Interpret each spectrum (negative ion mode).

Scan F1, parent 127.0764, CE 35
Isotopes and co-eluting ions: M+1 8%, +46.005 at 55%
41.003/100 C2HO- loss of C5H10O | 41.998/92 |
78.058/25 | 83.050/43 C5H7O- loss of C2H4O
Result: Composition C7H11O2-; not identified further. Eluted at 10.9 min.
Structure candidates for C7H12O2 [M-H]-, most likely first: 0.14 2-heptenoic acid, CCCCC=CC(=O)O; 0.08 Cyclohexanecarboxylic acid, O=C(O)C1CCCCC1; 0.05 3-Methyl-2-hexenoic acid, CCCC(C)=CC(=O)O; 0.03 2,4-Dimethyl-2-pentenoic acid, CC(=CC(C)C)C(=O)O; 0.70 not listed

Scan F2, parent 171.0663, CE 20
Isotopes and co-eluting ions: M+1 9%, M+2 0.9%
127.076/100 C7H11O2- loss of CO2 | 171.066/8 precursor
Result: Ion C8H11O4-, likely [M-H]- of C8H12O4; structure open. Eluted at 10.9 min.
Structure candidates for C8H12O4 [M-H]-, most likely first: 0.31 1,4-Cyclohexanedicarboxylic acid, O=C(O)C1CCC(C(=O)O)CC1; 0.06 1,3-Cyclohexanedicarboxylic acid, O=C(O)C1CCCC(C(=O)O)C1; 0.05 cyclohexane-1,1-dicarboxylic acid, O=C(O)C1(C(=O)O)CCCCC1; 0.04 1,2-Cyclohexanedicarboxylic acid, O=C(O)C1CCCCC1C(=O)O; 0.54 not listed

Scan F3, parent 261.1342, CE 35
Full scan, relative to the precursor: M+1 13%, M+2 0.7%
97.066/7 C6H9O- | 102.933/6 |
125.097/100 C8H13O- | 167.069/5 |
187.097/21 C9H15O4- loss of C3H6O2
Result: Composition C12H21O6-; not identified further. Likely class: Hydroxy acids and derivatives. Eluted at 10.9 min.

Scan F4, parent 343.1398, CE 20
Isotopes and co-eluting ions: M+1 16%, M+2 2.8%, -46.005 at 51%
59.014/13 C2H3O2- | 85.029/11 C4H5O2- |
94.995/6 | 102.042/5 |
103.040/100 C4H7O3- | 104.978/5 |
112.985/17 | 113.024/6 C5H5O3- |
146.990/5 | 153.017/6 |
159.066/5 C7H11O4- | 163.061/58 C6H11O5- |
171.027/33 | 198.935/5 |
222.284/5 | 257.064/7 |
297.134/39 C15H21O6- loss of CH2O2
Result: Composition C16H23O8-; not identified further. Eluted at 11.1 min.

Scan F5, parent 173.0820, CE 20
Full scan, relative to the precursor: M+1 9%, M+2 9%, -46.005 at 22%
59.014/8 C2H3O2- | 85.946/25 |
87.008/8 C3H3O3- loss of C5H10O | 92.996/4 |
100.952/7 | 101.941/10 |
104.995/11 | 111.045/5 C6H7O2- loss of C2H6O2 |
111.081/16 C7H11O- loss of CH2O3 | 116.947/6 |
128.878/15 | 128.947/6 |
129.055/5 C6H9O3- loss of C2H4O | 129.092/100 C7H13O2- loss of CO2 |
132.990/10 | 152.997/10 |
155.071/5 C8H11O3- loss of H2O | 173.081/38 precursor
Result: Composition C8H13O4-; not identified further. Likely class: Fatty Acyls. Eluted at 11.1 min.

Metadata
Species: Homo sapiens
Mass spectrometer: Thermo Orbitrap Fusion Lumos Tribrid
Preparation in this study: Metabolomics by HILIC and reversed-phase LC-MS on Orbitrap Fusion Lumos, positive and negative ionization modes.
Sample: material: CAR-T cells; health: leukemia, short-term responder to CD19 CAR T therapy; method: reversed-phase negative mode; treatment: rapamycin (mTOR inhibitor); outcome: Short term responders
Project: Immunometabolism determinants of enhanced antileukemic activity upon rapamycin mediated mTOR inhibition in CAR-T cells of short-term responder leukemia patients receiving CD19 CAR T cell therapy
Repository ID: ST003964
